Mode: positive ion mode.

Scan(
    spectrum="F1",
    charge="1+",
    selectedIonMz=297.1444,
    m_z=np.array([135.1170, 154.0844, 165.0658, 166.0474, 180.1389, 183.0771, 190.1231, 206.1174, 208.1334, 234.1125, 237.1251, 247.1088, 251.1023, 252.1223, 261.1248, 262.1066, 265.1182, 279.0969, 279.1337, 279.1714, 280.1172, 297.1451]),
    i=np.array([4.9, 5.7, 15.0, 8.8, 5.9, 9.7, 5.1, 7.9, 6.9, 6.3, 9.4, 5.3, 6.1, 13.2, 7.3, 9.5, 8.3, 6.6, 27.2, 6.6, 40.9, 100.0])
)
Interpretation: Ion formula C14H21N2O5+; adduct and structure open. Confidence 0.99. tR 3.3 min.
Annotated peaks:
  135.1170 = C10H15+
  165.0658 = C8H9N2O2+
  180.1389 = C11H18NO+
  183.0771 = C8H11N2O3+
  190.1231 = C12H16NO+
  206.1174 = C12H16NO2+ (C2H5NO3 lost)
  208.1334 = C12H18NO2+ (C2H3NO3 lost)
  234.1125 = C13H16NO3+ (CH5NO2 lost)
  247.1088 = C13H15N2O3+ (CH6O2 lost)
  251.1023 = C12H15N2O4+ (C2H6O lost)
  252.1223 = C13H18NO4+ (CH3NO lost)
  265.1182 = C13H17N2O4+ (CH4O lost)
  279.1337 = C14H19N2O4+ (H2O lost)
  280.1172 = C14H18NO5+ (NH3 lost)
  297.1451 = C14H21N2O5+ (precursor)

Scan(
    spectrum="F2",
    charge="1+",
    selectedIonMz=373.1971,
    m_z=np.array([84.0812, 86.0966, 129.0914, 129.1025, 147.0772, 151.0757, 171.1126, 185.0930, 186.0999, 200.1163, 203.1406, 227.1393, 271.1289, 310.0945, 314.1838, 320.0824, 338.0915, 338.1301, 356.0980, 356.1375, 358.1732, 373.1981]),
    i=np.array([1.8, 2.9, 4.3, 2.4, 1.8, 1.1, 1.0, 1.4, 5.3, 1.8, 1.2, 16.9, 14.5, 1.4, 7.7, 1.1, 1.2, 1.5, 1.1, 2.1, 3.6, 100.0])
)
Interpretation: Formula only (level 4): C17H28N2O7, [M+H]+. tR 3.4 min.
Annotated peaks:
  84.0812 = C5H10N+
  86.0966 = C5H12N+
  129.0914 = C7H13O2+
  129.1025 = C6H13N2O+
  147.0772 = C5H11N2O3+
  151.0757 = C9H11O2+
  171.1126 = C8H15N2O2+
  185.0930 = C8H13N2O3+
  227.1393 = C11H19N2O3+
  271.1289 = C12H19N2O5+
  314.1838 = C15H26N2O5+•
  358.1732 = C16H26N2O7+•
  373.1981 = C17H29N2O7+ (precursor)

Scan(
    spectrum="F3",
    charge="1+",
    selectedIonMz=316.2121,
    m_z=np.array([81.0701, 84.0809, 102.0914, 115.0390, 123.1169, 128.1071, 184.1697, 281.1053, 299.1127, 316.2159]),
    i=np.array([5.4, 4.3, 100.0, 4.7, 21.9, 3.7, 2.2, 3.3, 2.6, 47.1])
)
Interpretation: C16H30NO5+; most likely C16H29NO5 as [M+H]+. No structure assigned. Class: Fatty Acyls. Confidence 0.90. tR 3.4 min.
Annotated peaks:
  81.0701 = C6H9+
  84.0809 = C5H10N+
  102.0914 = C5H12NO+
  115.0390 = C5H7O3+
  123.1169 = C9H15+
  316.2159 = C16H30NO5+ (precursor)
Candidates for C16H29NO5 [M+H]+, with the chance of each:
  COC(=O)CCC(=O)OCCN1C(C)(C)CC(O)CC1(C)C 0.11
  CC1(C)CC(OC(=O)CCCC(=O)O)CC(C)(C)N1CCO (in silico) 0.03
  COC(=O)CCC(=O)OC1CC(C)(C)N(CCO)C(C)(C)C1 (in silico) 0.03
  something else 0.83

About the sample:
MS platform: Q Exactive
Preparation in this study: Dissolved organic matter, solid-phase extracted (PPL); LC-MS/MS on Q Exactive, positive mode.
Sample metadata: method: Q Exactive, positive mode, MS2; material: dissolved organic matter
Study: DOM Interlab-LCMS Lab1
Tags: DOM, Interlab compariso
Accession: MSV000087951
